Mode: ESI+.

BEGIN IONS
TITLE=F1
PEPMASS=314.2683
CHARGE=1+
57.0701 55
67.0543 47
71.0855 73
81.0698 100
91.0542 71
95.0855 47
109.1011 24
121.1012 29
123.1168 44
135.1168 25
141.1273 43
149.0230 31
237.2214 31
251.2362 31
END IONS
Ion formula C18H36NO3+; adduct and structure open. Elutes at 11.6 min.
Peak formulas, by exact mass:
57.0701: C4H9+
67.0543: C5H7+
71.0855: C5H11+
81.0698: C6H9+
91.0542: C7H7+
95.0855: C7H11+
109.1011: C8H13+
121.1012: C9H13+ (C9H23NO3 lost)
123.1168: C9H15+ (C9H21NO3 lost)
135.1168: C10H15+ (C8H21NO3 lost)
141.1273: C9H17O+ (C9H19NO2 lost)
237.2214: C16H29O+ (C2H7NO2 lost)
251.2362: C17H31O+ (CH5NO2 lost)

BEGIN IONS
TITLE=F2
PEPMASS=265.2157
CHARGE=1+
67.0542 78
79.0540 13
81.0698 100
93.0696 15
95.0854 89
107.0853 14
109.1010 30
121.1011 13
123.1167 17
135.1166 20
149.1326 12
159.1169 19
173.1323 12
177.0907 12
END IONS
Ion formula C17H29O2+; adduct and structure open. Elutes at 11.6 min.
Peak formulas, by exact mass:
67.0542: C5H7+ (C12H22O2 lost)
79.0540: C6H7+ (C11H22O2 lost)
81.0698: C6H9+ (C11H20O2 lost)
93.0696: C7H9+ (C10H20O2 lost)
95.0854: C7H11+ (C10H18O2 lost)
107.0853: C8H11+ (C9H18O2 lost)
109.1010: C8H13+ (C9H16O2 lost)
121.1011: C9H13+ (C8H16O2 lost)
123.1167: C9H15+ (C8H14O2 lost)
135.1166: C10H15+ (C7H14O2 lost)
149.1326: C11H17+ (C6H12O2 lost)

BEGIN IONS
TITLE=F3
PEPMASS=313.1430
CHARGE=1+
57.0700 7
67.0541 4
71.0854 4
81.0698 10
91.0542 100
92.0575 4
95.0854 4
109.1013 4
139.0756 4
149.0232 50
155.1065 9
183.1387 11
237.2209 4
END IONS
Ion formula C19H21O4+; adduct and structure open. Elutes at 11.7 min.
Peak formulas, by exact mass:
57.0700: C4H9+
71.0854: C5H11+
81.0698: C6H9+
91.0542: C7H7+
95.0854: C7H11+
149.0232: C8H5O3+ (C11H16O lost)
155.1065: C9H15O2+ (C10H6O2 lost)

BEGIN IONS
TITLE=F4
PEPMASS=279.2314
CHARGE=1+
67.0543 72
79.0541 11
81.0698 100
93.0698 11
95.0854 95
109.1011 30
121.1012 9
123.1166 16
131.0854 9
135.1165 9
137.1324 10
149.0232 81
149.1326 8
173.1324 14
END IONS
Ion formula C18H31O2+; adduct and structure open. Elutes at 11.8 min.
Peak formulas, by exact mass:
67.0543: C5H7+
79.0541: C6H7+
81.0698: C6H9+ (C12H22O2 lost)
93.0698: C7H9+ (C11H22O2 lost)
95.0854: C7H11+ (C11H20O2 lost)
109.1011: C8H13+ (C10H18O2 lost)
121.1012: C9H13+ (C9H18O2 lost)
123.1166: C9H15+ (C9H16O2 lost)
131.0854: C10H11+ (C8H20O2 lost)
135.1165: C10H15+ (C8H16O2 lost)
137.1324: C10H17+ (C8H14O2 lost)
149.1326: C11H17+ (C7H14O2 lost)

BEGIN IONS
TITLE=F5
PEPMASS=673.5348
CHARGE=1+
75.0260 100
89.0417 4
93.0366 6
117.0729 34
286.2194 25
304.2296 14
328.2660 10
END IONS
Unknown. Elutes at 11.8 min.

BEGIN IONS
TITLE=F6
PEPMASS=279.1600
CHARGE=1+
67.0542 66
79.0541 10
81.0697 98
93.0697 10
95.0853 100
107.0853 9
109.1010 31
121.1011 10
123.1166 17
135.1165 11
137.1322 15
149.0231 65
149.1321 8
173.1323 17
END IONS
Likely formula C16H22O4 ([M+H]+, ion C16H23O4+). Elutes at 11.9 min.
Peak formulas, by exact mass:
67.0542: C5H7+
79.0541: C6H7+
81.0697: C6H9+ (C10H14O4 lost)
93.0697: C7H9+ (C9H14O4 lost)
95.0853: C7H11+ (C9H12O4 lost)
107.0853: C8H11+ (C8H12O4 lost)
109.1010: C8H13+ (C8H10O4 lost)
121.1011: C9H13+ (C7H10O4 lost)
123.1166: C9H15+ (C7H8O4 lost)
135.1165: C10H15+ (C6H8O4 lost)
137.1322: C10H17+ (C6H6O4 lost)
149.0231: C8H5O3+ (C8H18O lost)
149.1321: C11H17+ (C5H6O4 lost)
173.1323: C13H17+ (C3H6O4 lost)

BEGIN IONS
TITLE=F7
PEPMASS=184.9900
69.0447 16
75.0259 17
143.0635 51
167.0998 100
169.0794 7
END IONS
Unknown. Elutes at 12.7 min.

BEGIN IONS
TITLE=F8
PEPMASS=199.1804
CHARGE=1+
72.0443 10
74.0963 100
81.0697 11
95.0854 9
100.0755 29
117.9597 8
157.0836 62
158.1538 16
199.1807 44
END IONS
Likely formula C11H22N2O ([M+H]+, ion C11H23N2O+). Elutes at 12.8 min.
Peak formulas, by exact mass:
72.0443: C3H6NO+ (C8H17N lost)
74.0963: C4H12N+ (C7H11NO lost)
81.0697: C6H9+ (C5H14N2O lost)
95.0854: C7H11+ (C4H12N2O lost)
100.0755: C5H10NO+ (C6H13N lost)
158.1538: C9H20NO+ (C2H3N lost)
199.1807: C11H23N2O+ (precursor)

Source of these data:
Listed for the study as a whole: Bacteria, Fungi
Instrument: Q Exactive Plus
Sample: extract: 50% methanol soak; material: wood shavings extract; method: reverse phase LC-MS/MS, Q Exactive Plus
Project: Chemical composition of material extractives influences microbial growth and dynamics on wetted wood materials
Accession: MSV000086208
